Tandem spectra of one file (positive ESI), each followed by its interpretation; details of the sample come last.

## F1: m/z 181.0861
- HIGH [> 40 %]: 139.0386 [C7H7O3+ loss of C3H6] 121.0277 [C7H5O2+ loss of C3H8O] 71.0491 [C4H7O+ loss of C6H6O2] 43.0544 [C3H7+ loss of C7H6O3]
- MID [10–40 %]: 181.0856 [C10H13O3+ precursor] 163.0747 [C10H11O2+ loss of H2O] 153.0542 [C8H9O3+ loss of C2H4] 152.0463 [C8H8O3+•] 135.0435 [C8H7O2+ loss of C2H6O] 95.0853 [C7H11+ loss of C3H2O3] 93.0694 [C7H9+ loss of C3H4O3] 93.0333 [C6H5O+ loss of C4H8O2] 91.0539 [C7H7+ loss of C3H6O3] 79.0539 [C6H7+ loss of C4H6O3] 67.0542 [C5H7+ loss of C5H6O3] 65.0387 [C5H5+ loss of C5H8O3] 57.0333 [C3H5O+ loss of C7H8O2] 43.0180 [C2H3O+ loss of C8H10O2]
What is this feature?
Ion formula C10H13O3+; adduct and structure open. May be an in-source fragment. (p = 1.00).

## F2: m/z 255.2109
- HIGH [> 40 %]: 255.2094 [C19H27+ precursor] 173.1326 [C13H17+ loss of C6H10] 159.1160 [C12H15+ loss of C7H12] 147.1164 [C11H15+ loss of C8H12]
- MID [10–40 %]: 199.1465 184.0996 145.0997 131.0852 [C10H11+ loss of C9H16] 119.0864 117.0692 [C9H9+ loss of C10H18] 109.1012 [C8H13+ loss of C11H14] 107.0847 [C8H11+ loss of C11H16] 105.0708 95.0855 [C7H11+ loss of C12H16] 93.0697 [C7H9+ loss of C12H18] 91.0537 [C7H7+ loss of C12H20] 81.0693 [C6H9+ loss of C13H18] 55.0541 [C4H7+]
Best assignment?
Ion formula C19H27+; adduct and structure open. (p = 1.00).
Possible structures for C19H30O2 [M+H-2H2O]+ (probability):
0.10 CC12C=CCC1C1C(O)CC3CC(O)CCC3(C)C1CC2
0.90 other

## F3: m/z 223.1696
- HIGH [> 40 %]: 181.0858 107.0854 [C8H11+ loss of C6H12O2] 93.0696 [C7H9+ loss of C7H14O2] 79.0543 [C6H7+ loss of C8H16O2] 67.0546 [C5H7+ loss of C9H16O2]
- MID [10–40 %]: 163.1483 [C12H19+ loss of C2H4O2] 163.0752 139.0383 121.1010 [C9H13+ loss of C5H10O2] 121.0647 [C8H9O+ loss of C6H14O] 109.1009 [C8H13+ loss of C6H10O2] 95.0856 [C7H11+ loss of C7H12O2] 91.0549 [C7H7+ loss of C7H16O2] 81.0701 [C6H9+ loss of C8H14O2] 71.0497 [C4H7O+ loss of C10H16O] 57.0702 [C4H9+ loss of C10H14O2] 55.0543 [C4H7+ loss of C10H16O2] 55.0178 [C3H3O+ loss of C11H20O]
What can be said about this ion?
Ion formula C14H23O2+; adduct and structure open. (p = 0.99).

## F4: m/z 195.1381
- HIGH [> 40 %]: 93.0705 [C7H9+ loss of C5H10O2] 81.0701 [C6H9+ loss of C6H10O2] 67.0546 [C5H7+ loss of C7H12O2]
- MID [10–40 %]: 135.1154 133.1002 [C10H13+ loss of C2H6O2] 113.0596 [C6H9O2+ loss of C6H10] 107.0843 95.0859 [C7H11+ loss of C5H8O2] 91.0544 [C7H7+ loss of C5H12O2] 79.0537 [C6H7+ loss of C6H12O2] 77.0391 [C6H5+ loss of C6H14O2] 71.0484 [C4H7O+ loss of C8H12O] 69.0702 [C5H9+ loss of C7H10O2] 55.0539 [C4H7+ loss of C8H12O2] 55.0177 [C3H3O+ loss of C9H16O] 43.0176 [C2H3O+ loss of C10H16O]
- LOW [≤ 10 %]: 109.0637 [C7H9O+ loss of C5H10O] 97.0639 [C6H9O+ loss of C6H10O]
Best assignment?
Ion formula C12H19O2+; adduct and structure open. (p = 1.00).

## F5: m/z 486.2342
- HIGH [> 40 %]: 275.1638 [C17H23O3+] 177.0908 [C11H13O2+]
- MID [10–40 %]: 257.1530 [C17H21O2+] 247.1685 [C16H23O2+]
- LOW [≤ 10 %]: 358.1753 293.1741 [C17H25O4+ loss of C6H11NO6] 277.0696 276.1669 233.0801 203.0693 [C12H11O3+] 189.0896 163.0753 [C10H11O2+] 161.0584 159.0292 149.0594 [C9H9O2+] 141.0180 [C6H5O4+] 137.0594 [C8H9O2+] 113.0223
What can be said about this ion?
Ion C23H36NO10+, likely [M+NH4]+ of C23H32O10; structure open. (p = 0.98).

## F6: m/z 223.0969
- HIGH [> 40 %]: 181.0858 [C10H13O3+ loss of C2H2O]
- MID [10–40 %]: 163.0748 [C10H11O2+ loss of C2H4O2] 139.0384 [C7H7O3+ loss of C5H8O]
- LOW [≤ 10 %]: 153.0542 [C8H9O3+ loss of C4H6O] 135.0798 93.0698 79.0538 71.0491 [C4H7O+ loss of C8H8O3] 57.0336 43.0543 43.0180
Identity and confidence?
Ion formula C12H15O4+; adduct and structure open. (p = 1.00).

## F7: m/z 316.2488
- HIGH [> 40 %]: 85.0284 [C4H5O2+]
- MID [10–40 %]: 316.2465 [C17H34NO4+ precursor] 60.0808 [C3H10N+]
- LOW [≤ 10 %]: 257.1747 [C14H25O4+ loss of C3H9N] 155.1424 [C10H19O+ loss of C7H15NO3] 144.1021 [C7H14NO2+ loss of C10H20O2] 85.1014 [C6H13+] 71.0858 [C5H11+]
Annotation?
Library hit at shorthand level: CAR 10:0 | C17H33NO4 | [M+H]+. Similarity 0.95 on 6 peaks.

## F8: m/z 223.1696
- HIGH [> 40 %]: 107.0853 [C8H11+ loss of C6H12O2] 93.0695 [C7H9+ loss of C7H14O2]
- MID [10–40 %]: 181.0859 163.1483 [C12H19+ loss of C2H4O2] 135.0801 [C9H11O+ loss of C5H12O] 121.1010 [C9H13+ loss of C5H10O2] 109.1005 [C8H13+ loss of C6H10O2] 95.0854 [C7H11+ loss of C7H12O2] 91.0541 [C7H7+ loss of C7H16O2] 81.0697 [C6H9+ loss of C8H14O2] 79.0544 [C6H7+ loss of C8H16O2] 67.0545 [C5H7+ loss of C9H16O2] 55.0541 [C4H7+ loss of C10H16O2]
- LOW [≤ 10 %]: 149.0962 [C10H13O+ loss of C4H10O] 131.0842 77.0384 [C6H5+ loss of C8H18O2] 69.0694 [C5H9+ loss of C9H14O2] 55.0183 [C3H3O+ loss of C11H20O]
What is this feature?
Ion formula C14H23O2+; adduct and structure open. (p = 1.00).

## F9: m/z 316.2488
- HIGH [> 40 %]: 85.0283 [C4H5O2+]
- MID [10–40 %]: 316.2480 [C17H34NO4+ precursor] 60.0809 [C3H10N+]
- LOW [≤ 10 %]: 257.1741 [C14H25O4+ loss of C3H9N] 155.1424 [C10H19O+ loss of C7H15NO3] 144.1013 [C7H14NO2+ loss of C10H20O2]
Annotation?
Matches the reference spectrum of CAR 10:0: C17H33NO4, ion [M+H]+. The spectrum gives chain length, not branching or attachment site. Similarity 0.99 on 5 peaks.

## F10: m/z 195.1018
- HIGH [> 40 %]: 195.1024 [C11H15O3+ precursor] 177.0903 [C11H13O2+ loss of H2O] 163.0750 [C10H11O2+ loss of CH4O] 71.0492 [C4H7O+ loss of C7H8O2] 55.0180 [C3H3O+ loss of C8H12O2] 43.0545 [C3H7+ loss of C8H8O3] 43.0180 [C2H3O+ loss of C9H12O2]
- MID [10–40 %]: 166.0630 [C9H10O3+•] 153.0538 [C8H9O3+ loss of C3H6] 135.0433 [C8H7O2+ loss of C3H8O] 121.0289 [C7H5O2+ loss of C4H10O] 108.0570 [C7H8O+•] 107.0850 [C8H11+ loss of C3H4O3] 95.0852 [C7H11+ loss of C4H4O3] 91.0536 [C7H7+ loss of C4H8O3] 79.0535 [C6H7+ loss of C5H8O3] 67.0541 [C5H7+ loss of C6H8O3] 57.0334 [C3H5O+ loss of C8H10O2]
Which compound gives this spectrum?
Ion formula C11H15O3+; adduct and structure open. (p = 1.00).

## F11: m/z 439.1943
- HIGH [> 40 %]: 245.1508 [C14H22NaO2+ loss of C6H10O7] 217.0317 [C6H10NaO7+] 199.0205 [C6H8NaO6+]
- MID [10–40 %]: 422.1439 263.1610 [C14H24NaO3+ loss of C6H8O6] 181.0108 [C6H6NaO5+]
- LOW [≤ 10 %]: 423.1456 421.2184 404.1345 386.1222 362.1283 305.1613 246.1514 200.0253 163.1458 135.0811 93.0693 81.0683
What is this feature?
Ion C20H32NaO9+, likely [M+Na]+ of C20H32O9; structure open. (p = 0.96).

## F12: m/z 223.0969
- HIGH [> 40 %]: 181.0861 [C10H13O3+ loss of C2H2O]
- MID [10–40 %]: 163.0747 [C10H11O2+ loss of C2H4O2] 139.0388 [C7H7O3+ loss of C5H8O]
- LOW [≤ 10 %]: 153.0546 [C8H9O3+ loss of C4H6O] 107.0482 95.0856 93.0698 81.0695 79.0550 [C6H7+ loss of C6H8O4] 71.0492 [C4H7O+ loss of C8H8O3] 57.0337 43.0549 [C3H7+ loss of C9H8O4] 43.0184 [C2H3O+ loss of C10H12O3]
Best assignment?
Ion formula C12H15O4+; adduct and structure open. (p = 1.00).
Possible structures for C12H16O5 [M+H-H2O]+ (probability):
0.30 CMPF, CCCc1oc(CCC(=O)O)c(C(=O)O)c1C
0.70 other

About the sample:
Sample origin: Homo sapiens
Acquired on: 6545 Q-TOF LC/MS
Study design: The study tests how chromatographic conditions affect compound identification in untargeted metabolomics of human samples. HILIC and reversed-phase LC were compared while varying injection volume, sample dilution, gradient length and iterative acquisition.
Dose: 40 uL injection
Data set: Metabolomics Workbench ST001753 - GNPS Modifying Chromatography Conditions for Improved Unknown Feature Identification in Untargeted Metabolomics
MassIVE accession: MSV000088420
